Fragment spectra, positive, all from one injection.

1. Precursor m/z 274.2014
84.0444 96 C4H6NO+
102.0548 555 C4H8NO2+
116.0704 999 C5H10NO2+
162.0759 160 C6H12NO4+
214.1798 975 C12H24NO2+ (loss of C2H4O2)
274.2008 847 C14H28NO4+ precursor
Identity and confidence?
Ion formula C14H28NO4+; adduct and structure open. Likely class: Carboxylic acids and derivatives. RT = 317 s

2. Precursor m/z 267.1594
93.0699 85 C7H9+
99.0440 113 C5H7O2+
101.0597 99 C5H9O2+
107.0855 104 C8H11+
119.0855 87 C9H11+
121.1011 137
123.0804 111
125.0597 109 C7H9O2+
145.1011 78 C11H13+
149.0961 155 C10H13O+
163.1118 92 C11H15O+
167.1067 155 C10H15O2+
171.1168 77 C13H15+ (loss of C2H8O4)
173.0960 85 C12H13O+ (loss of C3H10O3)
189.1273 125 C13H17O+ (loss of C2H6O3)
191.1066 190 C12H15O2+ (loss of C3H8O2)
197.1169 95 C11H17O3+ (loss of C4H6O)
207.1376 98 C13H19O2+ (loss of C2H4O2)
209.1172 999 C12H17O3+ (loss of C3H6O)
231.1379 150 C15H19O2+ (loss of 2 H2O)
249.1483 349 C15H21O3+ (loss of H2O)
267.1589 784 C15H23O4+ precursor
Annotation?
Ion formula C15H23O4+; adduct and structure open. RT = 315 s

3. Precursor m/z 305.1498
95.0492 45 C6H7O+
99.0440 41 C5H7O2+
107.0855 40 C8H11+
109.0648 41 C7H9O+
119.0854 39
122.0599 40 C7H8NO+
124.0757 65 C7H10NO+
136.0756 611 C8H10NO+
152.0705 269 C8H10NO2+
164.0706 999 C9H10NO2+
170.0814 54 C8H12NO3+
173.0953 39
182.0811 215 C9H12NO3+
245.1274 80
259.1053 52
259.1372 43
273.1232 92 C15H17N2O3+ (loss of CH4O)
277.1545 67 C15H21N2O3+ (loss of CO)
287.1010 122
287.1371 148
287.1716 68
305.1481 528 C16H21N2O4+ precursor
Annotation?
Ion formula C16H21N2O4+; adduct and structure open. Likely class: Pyridines and derivatives. RT = 295 s

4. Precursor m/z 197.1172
91.0541 40 C7H7+
93.0698 130 C7H9+
95.0491 36 C6H7O+
99.0440 39 C5H7O2+ (loss of C6H10O)
105.0698 62 C8H9+ (loss of C3H8O3)
107.0854 369 C8H11+ (loss of C3H6O3)
109.0647 24 C7H9O+ (loss of C4H8O2)
109.1011 38 C8H13+ (loss of C3H4O3)
119.0854 60 C9H11+ (loss of C2H6O3)
121.0647 46 C8H9O+ (loss of C3H8O2)
133.1010 362
135.1166 562 C10H15+ (loss of CH2O3)
137.0596 38 C8H9O2+ (loss of C3H8O)
137.0959 49 C9H13O+ (loss of C2H4O2)
151.1116 70 C10H15O+ (loss of CH2O2)
161.0960 305 C11H13O+ (loss of 2 H2O)
169.1221 30 C10H17O2+ (loss of CO)
179.1064 999 C11H15O2+ (loss of H2O)
197.1169 960 C11H17O3+ precursor
Identity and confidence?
Level 2: Loliolide | C11H16O3 | [M+H]+ | C1(C)(C)CC(O)CC2(C)OC(=O)C=C12. Class: Benzofurans. RT = 297 s

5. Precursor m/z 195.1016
79.0544 45 C6H7+
83.0492 27
91.0541 34
93.0699 76 C7H9+
105.0699 27
107.0855 257 C8H11+ (loss of C3H4O3)
109.0648 20
111.0440 31
121.1012 72
125.0961 36
131.0855 30
133.1013 28
135.0803 999 C9H11O+ (loss of C2H4O2)
135.1167 573
139.1227 49
149.0961 89 C10H13O+ (loss of CH2O2)
153.0909 134 C9H13O2+ (loss of C2H2O)
167.1065 25
177.0548 41
177.0909 185 C11H13O2+ (loss of H2O)
178.0862 27
195.1013 908 C11H15O3+ precursor
Best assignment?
Ion formula C11H15O3+; adduct and structure open. RT = 298 s

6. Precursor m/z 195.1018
79.0544 29 C6H7+
81.0701 35 C6H9+
91.0542 30 C7H7+
93.0699 103 C7H9+
95.0492 29 C6H7O+
105.0699 29 C8H9+ (loss of C3H6O3)
107.0855 124 C8H11+ (loss of C3H4O3)
109.0647 31 C7H9O+ (loss of C4H6O2)
121.0649 44 C8H9O+ (loss of C3H6O2)
121.1012 448
122.0964 181
125.0961 87 C8H13O+ (loss of C3H2O2)
131.0856 45 C10H11+ (loss of CH2O2 + H2O)
135.0804 161 C9H11O+ (loss of C2H4O2)
135.1167 128
149.0962 211 C10H13O+ (loss of CH2O2)
153.0910 451 C9H13O2+ (loss of C2H2O)
171.0651 50
177.0552 56
177.0909 245 C11H13O2+ (loss of H2O)
177.1261 39
195.1012 999 C11H15O3+ precursor
What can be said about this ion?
Ion formula C11H15O3+; adduct and structure open. RT = 291 s

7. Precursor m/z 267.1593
93.0698 220 C7H9+
99.0440 458 C5H7O2+
109.0648 235 C7H9O+
119.0854 234 C9H11+
123.0803 355
124.0756 443
125.0961 225 C8H13O+
149.0960 295 C10H13O+
161.0960 241 C11H13O+
167.1065 267 C10H15O2+
175.1116 208 C12H15O+ (loss of C3H8O3)
189.1272 411 C13H17O+ (loss of C2H6O3)
191.1064 382 C12H15O2+ (loss of C3H8O2)
203.1060 219 C13H15O2+ (loss of C2H8O2)
203.1427 210 C14H19O+ (loss of CH2O2 + H2O)
207.1375 302 C13H19O2+ (loss of C2H4O2)
209.1170 944 C12H17O3+ (loss of C3H6O)
221.1164 265 C13H17O3+ (loss of C2H6O)
231.1376 429 C15H19O2+ (loss of 2 H2O)
249.1125 311
249.1484 999 C15H21O3+ (loss of H2O)
267.1585 640 C15H23O4+ precursor
Identity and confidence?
Ion formula C15H23O4+; adduct and structure open. RT = 327 s

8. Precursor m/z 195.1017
79.0544 12 C6H7+
91.0542 11 C7H7+
93.0699 46 C7H9+
95.0491 12 C6H7O+
105.0699 12 C8H9+ (loss of C3H6O3)
107.0855 51 C8H11+ (loss of C3H4O3)
109.0647 13 C7H9O+ (loss of C4H6O2)
121.0648 14 C8H9O+ (loss of C3H6O2)
121.1011 29
125.0961 15 C8H13O+ (loss of C3H2O2)
131.0855 16 C10H11+ (loss of CH2O2 + H2O)
135.0804 177 C9H11O+ (loss of C2H4O2)
135.1165 16
138.0674 18
139.0390 9
149.0598 11 C9H9O2+ (loss of C2H6O)
149.0961 54 C10H13O+ (loss of CH2O2)
153.0910 257 C9H13O2+ (loss of C2H2O)
167.1063 10
177.0552 11
177.0905 49 C11H13O2+ (loss of H2O)
195.1014 999 C11H15O3+ precursor
Which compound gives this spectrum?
Ion formula C11H15O3+; adduct and structure open. RT = 308 s

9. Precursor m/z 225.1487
81.0700 84 C6H9+
83.0856 89 C6H11+
95.0855 90 C7H11+
97.0648 136 C6H9O+
99.0440 999 C5H7O2+
107.0855 396 C8H11+
109.0648 341 C7H9O+
119.0855 85 C9H11+
121.1011 219
123.0803 365
123.1167 166 C9H15+
125.0960 109 C8H13O+
139.1116 73 C9H15O+ (loss of C4H6O2)
147.1167 119 C11H15+ (loss of C2H6O3)
149.0961 273 C10H13O+ (loss of C3H8O2)
165.1273 204 C11H17O+ (loss of C2H4O2)
167.1066 375 C10H15O2+ (loss of C3H6O)
179.1066 75 C11H15O2+ (loss of C2H6O)
183.1379 469 C11H19O2+ (loss of C2H2O)
189.1273 152 C13H17O+ (loss of 2 H2O)
207.1378 223 C13H19O2+ (loss of H2O)
225.1484 249 C13H21O3+ precursor
Which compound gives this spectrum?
Likely formula C13H20O3 ([M+H]+, ion C13H21O3+). RT = 317 s

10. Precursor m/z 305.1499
122.0600 24
124.0757 56 C7H10NO+
136.0757 626 C8H10NO+
150.0912 24
152.0706 266 C8H10NO2+
164.0706 999 C9H10NO2+
170.0812 62 C8H12NO3+
182.0812 226 C9H12NO3+
243.1141 32
259.1068 22
259.1388 22
260.2010 123
261.1248 26
273.1236 49 C15H17N2O3+ (loss of CH4O)
287.0550 145
287.1023 122
287.1378 81
287.1734 27
287.2114 42
288.1957 117
305.1485 173 C16H21N2O4+ precursor
Best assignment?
Ion formula C16H21N2O4+; adduct and structure open. RT = 287 s

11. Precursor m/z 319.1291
160.1119 39
188.1069 67 C12H14NO+
205.0993 34
216.1019 96 C13H14NO2+
228.1024 66 C14H14NO2+ (loss of C2H5NO3)
230.1181 32
231.0799 39
255.1116 40
255.1385 29
256.0960 42 C15H14NO3+ (loss of CH5NO2)
258.1139 37
259.1065 55
269.1288 45
273.1242 180 C15H17N2O3+ (loss of CH2O2)
274.1060 69
287.1018 30
287.1382 97
290.1004 39
301.1181 999 C16H17N2O4+ (loss of H2O)
301.1468 57
302.1023 30
319.1250 177 C16H19N2O5+ precursor
Best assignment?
Ion formula C16H19N2O5+; adduct and structure open. RT = 315 s.
Candidates for C16H18N2O5 [M+H]+, with the chance of each: C=CC1=C(C)C(O)(C=C2NC(=O)C(CCC(=O)O)=C2C)NC1=O, p=7% | C=CC1=C(C)C(=O)NC1(O)C=C1NC(=O)C(CCC(=O)O)=C1C, p=6% | other, p=87%

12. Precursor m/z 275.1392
112.0393 22
161.0961 20
170.0497 23
190.0495 28
200.0939 21
211.0898 67
212.1070 99 C14H14NO+ (loss of CH5NO2)
214.1252 20
228.0892 248 C13H12N2O2+•
229.0979 287 C13H13N2O2+ (loss of C2H6O)
229.1349 73
231.1137 29
239.1192 41
240.1021 30
242.1051 385 C14H14N2O2+•
257.0947 79
257.1286 999 C15H17N2O2+ (loss of H2O)
275.1387 639 C15H19N2O3+ precursor
What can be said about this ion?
Likely formula C15H18N2O3 ([M+H]+, ion C15H19N2O3+). RT = 288 s

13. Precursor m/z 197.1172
83.0856 59 C6H11+
85.1012 75 C6H13+
93.0699 33
97.0648 33
107.0855 162 C8H11+ (loss of C3H6O3)
109.1011 294 C8H13+ (loss of C3H4O3)
111.0803 54 C7H11O+ (loss of C4H6O2)
125.0960 168 C8H13O+ (loss of C3H4O2)
127.1116 33
133.1010 21
137.0960 30
139.0752 57 C8H11O2+ (loss of C3H6O)
153.0909 23
155.1065 999 C9H15O2+ (loss of C2H2O)
179.1065 58 C11H15O2+ (loss of H2O)
197.1170 391 C11H17O3+ precursor
Annotation?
Ion formula C11H17O3+; adduct and structure open. RT = 320 s

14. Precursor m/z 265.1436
93.0699 254 C7H9+
97.0284 261 C5H5O2+
99.0440 262 C5H7O2+
107.0855 389 C8H11+
109.0648 271 C7H9O+
111.0440 367 C6H7O2+
135.0803 260 C9H11O+
145.1010 275 C11H13+
149.0961 322 C10H13O+
159.1168 325 C12H15+
187.1115 361 C13H15O+ (loss of C2H6O3)
201.1270 355 C14H17O+ (loss of CH2O2 + H2O)
205.0840 282
205.1219 486 C13H17O2+ (loss of C2H4O2)
207.1012 285 C12H15O3+ (loss of C3H6O)
219.1004 267
219.1371 347 C14H19O2+ (loss of CH2O2)
223.1320 313 C13H19O3+ (loss of C2H2O)
229.1222 333 C15H17O2+ (loss of 2 H2O)
247.1330 660 C15H19O3+ (loss of H2O)
247.9947 312
265.1434 999 C15H21O4+ precursor
Annotation?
Ion formula C15H21O4+; adduct and structure open. RT = 325 s

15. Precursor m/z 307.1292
95.0492 34
99.0441 37
100.0757 46 C5H10NO+
109.0649 42 C7H9O+
119.0855 58 C9H11+
145.1013 32
161.0959 33
173.0952 32
187.1117 32
201.1023 66 C12H13N2O+
219.0766 33
229.0975 999 C13H13N2O2+ (loss of C2H6O3)
243.1387 34
247.1082 599 C13H15N2O3+ (loss of C2H4O2)
247.1321 33
261.1158 38
265.0819 43 C12H13N2O5+ (loss of C3H6)
271.1081 257 C15H15N2O3+ (loss of 2 H2O)
275.1393 40
289.1185 532 C15H17N2O4+ (loss of H2O)
289.1489 46
307.1249 90
What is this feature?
Likely formula C15H18N2O5 ([M+H]+, ion C15H19N2O5+). RT = 292 s

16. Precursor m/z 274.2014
81.0700 72 C6H9+
102.0550 264 C4H8NO2+
111.0441 60 C6H7O2+
111.0805 70 C7H11O+
113.0597 66 C6H9O2+
116.0706 448 C5H10NO2+
121.1012 68
133.1011 83
161.0960 65 C11H13O+
162.0761 129 C6H12NO4+
175.1116 98 C12H15O+ (loss of C2H13NO3)
179.1066 93 C11H15O2+ (loss of C3H13NO2)
193.1222 236 C12H17O2+ (loss of C2H11NO2)
197.1172 129 C11H17O3+ (loss of C3H11NO)
203.1064 77
214.1801 742 C12H24NO2+ (loss of C2H4O2)
221.1175 194
239.1279 411
245.9948 80
256.0956 57
257.1384 716
274.2015 999 C14H28NO4+ precursor
Identity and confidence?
Likely formula C14H27NO4 ([M+H]+, ion C14H28NO4+). Likely class: Carboxylic acids and derivatives. RT = 310 s.
Candidates for C14H27NO4 [M+H]+, with the chance of each: CCCCCC(CC)NC(C(=O)O)C(C)OC(C)=O, p=21% | 3-[2-carboxyethyl(octyl)amino]propanoic acid, CCCCCCCCN(CCC(=O)O)CCC(=O)O, p=8% | CCCCCC(CC)NC(CCCC(=O)O)C(=O)O, p=6% | 3-[2-carboxyethyl(2-ethylhexyl)amino]propanoic acid, CCCCC(CC)CN(CCC(=O)O)CCC(=O)O, p=4% | other, p=61%

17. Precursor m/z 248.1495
83.0856 396 C6H11+
97.0648 420 C6H9O+
107.0855 72 C8H11+
109.0647 287 C7H9O+
111.0803 34
113.0960 23
125.0960 124 C8H13O+
141.0545 994
147.1167 32
153.0909 145 C9H13O2+ (loss of C2H9NO3)
155.0702 28
163.0752 65 C10H11O2+ (loss of CH11NO3)
171.1015 73 C9H15O3+ (loss of C2H7NO2)
181.0857 76 C10H13O3+ (loss of CH9NO2)
199.0963 999 C10H15O4+ (loss of CH7NO)
What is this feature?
Likely formula C11H18O5 ([M+NH4]+, ion C11H22NO5+). RT = 285 s

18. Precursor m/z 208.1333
93.0699 25
105.0699 111 C8H9+
121.0648 999 C8H9O+ (loss of C4H9NO)
138.0913 242 C8H12NO+ (loss of C4H6O)
148.0756 223 C9H10NO+ (loss of C3H8O)
190.0854 23
208.1320 77 C12H18NO2+ precursor
Identity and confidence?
Ion formula C12H18NO2+; adduct and structure open. Likely class: Phenols. RT = 298 s

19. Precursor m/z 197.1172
81.0700 63 C6H9+
83.0493 52 C5H7O+
91.0542 44 C7H7+
93.0699 105 C7H9+
95.0491 64 C6H7O+
95.0856 43 C7H11+
105.0699 70 C8H9+ (loss of C3H8O3)
107.0855 313 C8H11+ (loss of C3H6O3)
109.0648 80 C7H9O+ (loss of C4H8O2)
109.1012 101 C8H13+ (loss of C3H4O3)
113.0596 52 C6H9O2+ (loss of C5H8O)
119.0855 84 C9H11+ (loss of C2H6O3)
121.0647 82 C8H9O+ (loss of C3H8O2)
133.1011 328
135.1167 500 C10H15+ (loss of CH2O3)
137.0597 69 C8H9O2+ (loss of C3H8O)
137.0960 227 C9H13O+ (loss of C2H4O2)
137.1324 141
151.1117 88 C10H15O+ (loss of CH2O2)
161.0961 281 C11H13O+ (loss of 2 H2O)
179.1066 999 C11H15O2+ (loss of H2O)
197.1171 976 C11H17O3+ precursor
What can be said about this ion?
[M+H]+, C11H16O3, C12(C)CC(O)CC(C)(C)C1=CC(=O)O2, Loliolide [level 2]. Compound class: Organoheterocyclic compounds / Benzofurans. RT = 303 s

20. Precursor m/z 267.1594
97.0648 126 C6H9O+
99.0440 170 C5H7O2+
101.0597 126 C5H9O2+
107.0854 191 C8H11+
109.0647 131 C7H9O+
119.0855 116 C9H11+
121.1011 177
123.0803 167
125.0596 152 C7H9O2+
145.1011 115 C11H13+
149.0961 362 C10H13O+
167.1066 362 C10H15O2+
189.1272 192 C13H17O+ (loss of C2H6O3)
191.1065 235 C12H15O2+ (loss of C3H8O2)
207.1010 146 C12H15O3+ (loss of C3H8O)
207.1370 120 C13H19O2+ (loss of C2H4O2)
209.1171 999 C12H17O3+ (loss of C3H6O)
221.1172 315 C13H17O3+ (loss of C2H6O)
231.1378 195 C15H19O2+ (loss of 2 H2O)
249.1117 313
249.1481 346 C15H21O3+ (loss of H2O)
267.1581 323 C15H23O4+ precursor
Identity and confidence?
Ion formula C15H23O4+; adduct and structure open. RT = 310 s

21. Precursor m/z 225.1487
99.0440 626 C5H7O2+
105.0699 255 C8H9+
107.0855 493 C8H11+
109.0648 385 C7H9O+
109.1012 611 C8H13+
119.0855 364 C9H11+
121.1012 399
123.0804 639
137.0960 280 C9H13O+ (loss of C4H8O2)
141.0909 309 C8H13O2+ (loss of C5H8O)
147.1168 340 C11H15+ (loss of C2H6O3)
149.0961 722 C10H13O+ (loss of C3H8O2)
151.0754 311 C9H11O2+ (loss of C4H10O)
161.0961 253 C11H13O+ (loss of C2H8O2)
161.1325 238 C12H17+ (loss of CH2O2 + H2O)
165.0910 342 C10H13O2+ (loss of C3H8O)
165.1273 251 C11H17O+ (loss of C2H4O2)
179.1066 731 C11H15O2+ (loss of C2H6O)
189.1272 614 C13H17O+ (loss of 2 H2O)
207.1017 411
207.1377 999 C13H19O2+ (loss of H2O)
225.1475 434 C13H21O3+ precursor
Identity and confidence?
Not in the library, but it fragments like 7-methylidene-10-oxo-4-propan-2-ylundec-5-enoic acid (C=C(C=CC(CCC(=O)O)C(C)C)CCC(C)=O) offset by -28.0313 = -C2H4. Likely C13H20O3, observed as [M+H]+. The link is tentative. RT = 323 s

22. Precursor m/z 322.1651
95.0855 43 C7H11+
107.0855 34 C8H11+
142.0497 36 C6H8NO3+
154.0498 307 C7H8NO3+
168.0654 163 C8H10NO3+
182.0810 89 C9H12NO3+
187.1117 38 C13H15O+
216.1015 59 C13H14NO2+
230.1174 65 C14H16NO2+ (loss of C3H8O3)
244.1331 33 C15H18NO2+ (loss of C2H6O3)
245.1398 40
255.1249 43
258.1123 58 C15H16NO3+ (loss of C2H8O2)
262.1461 41
276.1594 351 C16H22NO3+ (loss of CH2O2)
286.1456 42
304.1213 49
304.1549 648 C17H22NO4+ (loss of H2O)
304.1913 64
304.2282 37
305.1396 31
322.1655 999 C17H24NO5+ precursor
What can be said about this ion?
Likely formula C17H23NO5 ([M+H]+, ion C17H24NO5+). RT = 317 s

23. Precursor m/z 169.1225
81.0700 396 C6H9+ (loss of C4H8O2)
93.0699 97 C7H9+ (loss of C3H8O2)
95.0491 388 C6H7O+ (loss of C4H10O)
95.0855 216 C7H11+ (loss of C3H6O2)
97.0648 87 C6H9O+ (loss of C4H8O)
99.0440 97 C5H7O2+ (loss of C5H10)
105.0699 62 C8H9+ (loss of C2H8O2)
107.0855 182 C8H11+ (loss of C2H6O2)
109.0648 586 C7H9O+ (loss of C3H8O)
109.1012 466 C8H13+ (loss of C2H4O2)
111.0804 999 C7H11O+ (loss of C3H6O)
113.0596 65 C6H9O2+ (loss of C4H8)
121.1011 111
123.0804 213
123.1167 710 C9H15+ (loss of CH2O2)
125.0960 249 C8H13O+ (loss of C2H4O)
133.1010 99
137.0596 61
139.1116 171 C9H15O+ (loss of CH2O)
151.0754 68
151.1117 215 C10H15O+ (loss of H2O)
169.1222 870 C10H17O2+ precursor
What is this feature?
Ion formula C10H17O2+; adduct and structure open. RT = 292 s

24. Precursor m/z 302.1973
93.0698 82 C7H9+
99.0440 72 C5H7O2+
107.0855 97 C8H11+
109.0648 60 C7H9O+
121.1011 69
123.0804 66
149.0961 97 C10H13O+
150.0774 370
162.0774 57
167.1066 195 C10H15O2+
189.1273 77 C13H17O+
191.1066 97 C12H15O2+
207.1381 66 C13H19O2+ (loss of C2H9NO3)
209.1172 714 C12H17O3+ (loss of C3H11NO2)
221.1174 75 C13H17O3+ (loss of C2H11NO2)
231.1378 101 C15H19O2+ (loss of H9NO3)
247.0713 168
249.1122 88
249.1485 293 C15H21O3+ (loss of 2 H2O + NH3)
267.1234 159
267.1590 999 C15H23O4+ (loss of H2O + NH3)
284.1889 59
What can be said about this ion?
Likely formula C15H24O5 ([M+NH4]+, ion C15H28NO5+). RT = 310 s

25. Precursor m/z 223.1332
83.0856 118 C6H11+
93.0699 98 C7H9+
99.0441 110 C5H7O2+
107.0855 330 C8H11+
119.0855 116 C9H11+
121.0648 224 C8H9O+
121.1011 125
123.0804 162
125.0960 243 C8H13O+ (loss of C5H6O2)
135.0804 111 C9H11O+ (loss of C4H8O2)
135.1167 103 C10H15+ (loss of C3H4O3)
145.1012 221 C11H13+ (loss of C2H6O3)
149.0598 156 C9H9O2+ (loss of C4H10O)
159.1169 159
163.0753 96 C10H11O2+ (loss of C3H8O)
163.1117 342 C11H15O+ (loss of C2H4O2)
165.0910 97
167.0702 437 C9H11O3+ (loss of C4H8)
177.1268 124 C12H17O+ (loss of CH2O2)
181.1222 149
205.1221 489 C13H17O2+ (loss of H2O)
223.1328 999 C13H19O3+ precursor
Best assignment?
Level 3: related to the [M+H-H2O]+ ion of 2-(6-hydroxy-6-methyloctyl)-2H-furan-5-one, CCC(C)(O)CCCCCC1C=CC(=O)O1, with +O -H2 (+13.9793 Da). Ion formula C13H19O3+. The scaffold is a hypothesis. RT = 316 s

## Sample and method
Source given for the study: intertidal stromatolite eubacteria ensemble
Instrument: Q Exactive
Study design: Dissolved organic matter in water from an intertidal stromatolite barrage pool was profiled at ten flagged sites over two days. The data pair with extracts of stromatolite substrate cores from the same site. Site S9 is marine water.
Site: S7
Setting: stromatolite barrage pool
Material: pool water (dissolved organic matter)
Method: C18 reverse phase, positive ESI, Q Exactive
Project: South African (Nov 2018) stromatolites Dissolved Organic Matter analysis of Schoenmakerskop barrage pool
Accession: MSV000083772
